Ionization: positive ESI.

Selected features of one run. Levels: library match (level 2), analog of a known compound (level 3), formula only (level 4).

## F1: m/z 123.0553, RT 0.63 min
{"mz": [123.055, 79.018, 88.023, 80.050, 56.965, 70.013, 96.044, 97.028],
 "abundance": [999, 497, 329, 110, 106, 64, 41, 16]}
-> Likely formula C6H6N2O ([M+H]+, ion C6H7N2O+). Class: Pyridines and derivatives.
Annotated peaks: m/z 79.018 C5H3O+ (CH4N2 lost); m/z 80.050 C5H6N+ (HNCO lost); m/z 96.044 C5H6NO+ (HCN lost); m/z 123.055 precursor
Candidates for C6H6N2O [M+H]+, with the chance of each: Nicotinamide, NC(=O)c1cccnc1, p=0.42; other, p=0.58

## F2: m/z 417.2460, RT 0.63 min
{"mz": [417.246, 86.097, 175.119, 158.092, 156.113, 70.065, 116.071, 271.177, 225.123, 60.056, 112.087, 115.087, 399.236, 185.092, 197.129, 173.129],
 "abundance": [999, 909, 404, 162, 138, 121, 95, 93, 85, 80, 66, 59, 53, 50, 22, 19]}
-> Likely formula C17H32N6O6 ([M+H]+, ion C17H33N6O6+). Class: Polypeptides.
Annotated peaks: m/z 70.065 C4H8N+; m/z 86.097 C5H12N+; m/z 112.087 C5H10N3+; m/z 115.087 C5H11N2O+; m/z 116.071 C5H10NO2+; m/z 156.113 C7H14N3O+; m/z 158.092 C6H12N3O2+; m/z 175.119 C6H15N4O2+; m/z 185.092 C8H13N2O3+; m/z 225.123 C11H17N2O3+ (C6H16N4O3 lost); m/z 271.177 C12H23N4O3+ (C5H10N2O3 lost); m/z 399.236 C17H31N6O5+ (H2O lost); m/z 417.246 precursor

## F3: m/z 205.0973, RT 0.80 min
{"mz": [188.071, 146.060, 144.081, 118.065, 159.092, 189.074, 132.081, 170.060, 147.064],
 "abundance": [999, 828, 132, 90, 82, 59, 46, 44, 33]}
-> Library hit: Tryptophan; C11H12N2O2; [M+H]+; NC(Cc1c[nH]c2ccccc12)C(=O)O. The spectrum does not separate it from O=C(O)CNCc1c[nH]c2ccccc12. Class: Indoles and derivatives.
Annotated peaks: m/z 118.065 C8H8N+ (C3H5NO2 lost); m/z 132.081 C9H10N+ (C2H3NO2 lost); m/z 144.081 C10H10N+ (CH3NO2 lost); m/z 146.060 C9H8NO+ (C2H5NO lost); m/z 159.092 C10H11N2+ (CH2O2 lost); m/z 170.060 C11H8NO+ (H2O + NH3 lost); m/z 188.071 C11H10NO2+ (NH3 lost)

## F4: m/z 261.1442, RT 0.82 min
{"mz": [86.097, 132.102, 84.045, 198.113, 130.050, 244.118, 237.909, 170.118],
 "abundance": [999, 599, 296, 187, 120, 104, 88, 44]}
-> Level 2: gamma-Glutamylleucine | C11H20N2O5 | [M+H]+ | CC(C)CC(NC(=O)CCC(N)C(=O)O)C(=O)O No standard was run, so an isomer is possible.
Annotated peaks: m/z 84.045 C4H6NO+ (C7H15NO4 lost); m/z 86.097 C5H12N+ (C6H9NO5 lost); m/z 130.050 C5H8NO3+ (C6H13NO2 lost); m/z 132.102 C6H14NO2+ (C5H7NO3 lost); m/z 170.118 C9H16NO2+ (C2H5NO3 lost); m/z 198.113 C10H16NO3+ (CH5NO2 lost); m/z 244.118 C11H18NO5+ (NH3 lost)

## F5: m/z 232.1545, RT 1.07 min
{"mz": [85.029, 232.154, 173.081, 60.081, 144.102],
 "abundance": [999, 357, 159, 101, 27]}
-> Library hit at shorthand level: CAR 4:0 | C11H22NO4 | [M]+. Belongs to acylcarnitine.
Annotated peaks: m/z 60.081 C3H10N+ (C8H12O4 lost); m/z 85.029 C4H5O2+ (C7H17NO2 lost); m/z 144.102 C7H14NO2+ (C4H8O2 lost); m/z 173.081 C8H13O4+ (C3H9N lost); m/z 232.154 precursor

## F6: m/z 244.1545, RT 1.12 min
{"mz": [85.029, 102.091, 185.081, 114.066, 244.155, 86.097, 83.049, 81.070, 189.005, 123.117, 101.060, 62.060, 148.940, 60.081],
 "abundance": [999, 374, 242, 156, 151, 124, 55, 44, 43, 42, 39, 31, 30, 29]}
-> CAR 5:1, C12H21NO4, [M+H]+; acylcarnitine by its class-specific fragments.
Annotated peaks: m/z 81.070 C6H9+ (C6H13NO4 lost); m/z 83.049 C5H7O+ (C7H15NO3 lost); m/z 85.029 C4H5O2+ (C8H17NO2 lost); m/z 86.097 C5H12N+ (C7H10O4 lost); m/z 102.091 C5H12NO+ (C7H10O3 lost); m/z 123.117 C9H15+ (C3H7NO4 lost); m/z 185.081 C9H13O4+ (C3H9N lost); m/z 244.155 precursor

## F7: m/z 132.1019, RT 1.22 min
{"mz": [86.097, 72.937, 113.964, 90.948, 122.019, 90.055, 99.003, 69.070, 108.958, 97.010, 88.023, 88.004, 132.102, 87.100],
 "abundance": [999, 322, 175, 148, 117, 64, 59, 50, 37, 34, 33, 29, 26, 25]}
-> Likely formula C6H13NO2 ([M+H]+, ion C6H14NO2+). Class: Carboxylic acids and derivatives.
Annotated peaks: m/z 69.070 C5H9+ (CH5NO2 lost); m/z 86.097 C5H12N+ (CH2O2 lost); m/z 90.055 C3H8NO2+ (C3H6 lost); m/z 132.102 precursor
Candidates for C6H13NO2 [M+H]+, with the chance of each: Leucine, CC(C)CC(N)C(=O)O, p=0.29; Isoleucine, CCC(C)C(N)C(=O)O, p=0.12; Norleucine, CCCCC(N)C(=O)O, p=0.05; other, p=0.54

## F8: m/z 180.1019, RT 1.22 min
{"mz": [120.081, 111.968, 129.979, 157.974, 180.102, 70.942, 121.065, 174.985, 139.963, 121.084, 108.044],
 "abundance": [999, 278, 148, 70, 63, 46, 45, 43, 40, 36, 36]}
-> Best structure, with high confidence: Methyl l-phenylalaninate, COC(=O)C(N)Cc1ccccc1 (C10H13NO2, [M+H]+). Class: Carboxylic acids and derivatives.
Annotated peaks: m/z 120.081 C8H10N+ phenylalanine immonium; m/z 121.065 C8H9O+ (C2H5NO lost); m/z 180.102 precursor
Candidates for C10H13NO2 [M+H]+, with the chance of each: Methyl l-phenylalaninate, COC(=O)C(N)Cc1ccccc1, p=0.99; other, p=0.01

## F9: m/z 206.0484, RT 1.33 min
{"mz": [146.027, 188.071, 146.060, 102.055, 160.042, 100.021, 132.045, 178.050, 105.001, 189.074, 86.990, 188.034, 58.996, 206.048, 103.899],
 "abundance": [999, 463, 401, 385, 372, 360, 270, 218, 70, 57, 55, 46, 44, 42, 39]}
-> Likely formula C7H11NO4S ([M+H]+, ion C7H12NO4S+). Class: Carboxylic acids and derivatives.
Annotated peaks: m/z 58.996 C2H3S+ (C5H9NO4 lost); m/z 86.990 C3H3OS+ (C4H9NO3 lost); m/z 100.021 C4H6NS+ (C3H6O4 lost); m/z 102.055 C4H8NO2+ (C3H4O2S lost); m/z 105.001 C3H5O2S+ (C4H7NO2 lost); m/z 146.027 C5H8NO2S+ (C2H4O2 lost); m/z 206.048 precursor
Candidates for C7H11NO4S [M+H]+, with the chance of each: CC1(CC(=O)O)NC(C(=O)O)CS1 (in silico), p=0.08; COC(=O)C1(C)NC(C(=O)O)CS1 (in silico), p=0.04; other, p=0.88

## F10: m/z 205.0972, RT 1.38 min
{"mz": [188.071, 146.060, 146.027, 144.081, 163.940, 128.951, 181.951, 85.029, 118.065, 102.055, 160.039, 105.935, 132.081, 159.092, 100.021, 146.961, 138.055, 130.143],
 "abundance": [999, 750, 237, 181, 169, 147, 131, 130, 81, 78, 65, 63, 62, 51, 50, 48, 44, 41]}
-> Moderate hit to Tryptophan, c1ccc2[nH]cc(CC(N)C(=O)O)c2c1; C11H12N2O2 as [M+H]+. The formula is firmer than the structure. Ambiguous: O=C(O)CNCc1c[nH]c2ccccc12 fits too.
Annotated peaks: m/z 118.065 C8H8N+ (C3H5NO2 lost); m/z 132.081 C9H10N+ (C2H3NO2 lost); m/z 144.081 C10H10N+ (CH3NO2 lost); m/z 146.060 C9H8NO+ (C2H5NO lost); m/z 159.092 C10H11N2+ (CH2O2 lost); m/z 188.071 C11H10NO2+ (NH3 lost)

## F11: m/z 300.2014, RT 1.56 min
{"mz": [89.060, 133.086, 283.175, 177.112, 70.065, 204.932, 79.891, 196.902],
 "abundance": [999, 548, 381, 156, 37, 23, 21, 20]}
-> Best structure, with high confidence: Hexaethylene glycol, OCCOCCOCCOCCOCCOCCO (C12H26O7, [M+NH4]+).
Annotated peaks: m/z 89.060 C4H9O2+; m/z 133.086 C6H13O3+ (C6H17NO4 lost); m/z 283.175 C12H27O7+ (NH3 lost)
Candidates for C12H26O7 [M+NH4]+, with the chance of each: Hexaethylene glycol, OCCOCCOCCOCCOCCOCCO, p=0.93; other, p=0.07

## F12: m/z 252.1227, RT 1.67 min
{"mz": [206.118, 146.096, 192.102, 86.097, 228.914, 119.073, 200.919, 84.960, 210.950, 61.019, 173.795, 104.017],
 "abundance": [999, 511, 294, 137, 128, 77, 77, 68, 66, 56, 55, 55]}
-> Likely formula C13H17NO4 ([M+H]+, ion C13H18NO4+). Class: Carboxylic acids and derivatives.
Annotated peaks: m/z 86.097 C5H12N+ (C8H6O4 lost); m/z 146.096 C10H12N+ (C3H6O4 lost); m/z 192.102 C11H14NO2+ (C2H4O2 lost); m/z 206.118 C12H16NO2+ (CH2O2 lost)
Candidates for C13H17NO4 [M+H]+, with the chance of each: COC(=O)C(C)NC(Cc1ccccc1)C(=O)O (in silico), p=0.10; 1-methyl hydrogen 3-phenyl-2(s),2'(s)-iminodipropionate, COC(=O)C(Cc1ccccc1)NC(C)C(=O)O, p=0.08; CC(CC(=O)O)NC(Cc1ccccc1)C(=O)O (in silico), p=0.04; other, p=0.78
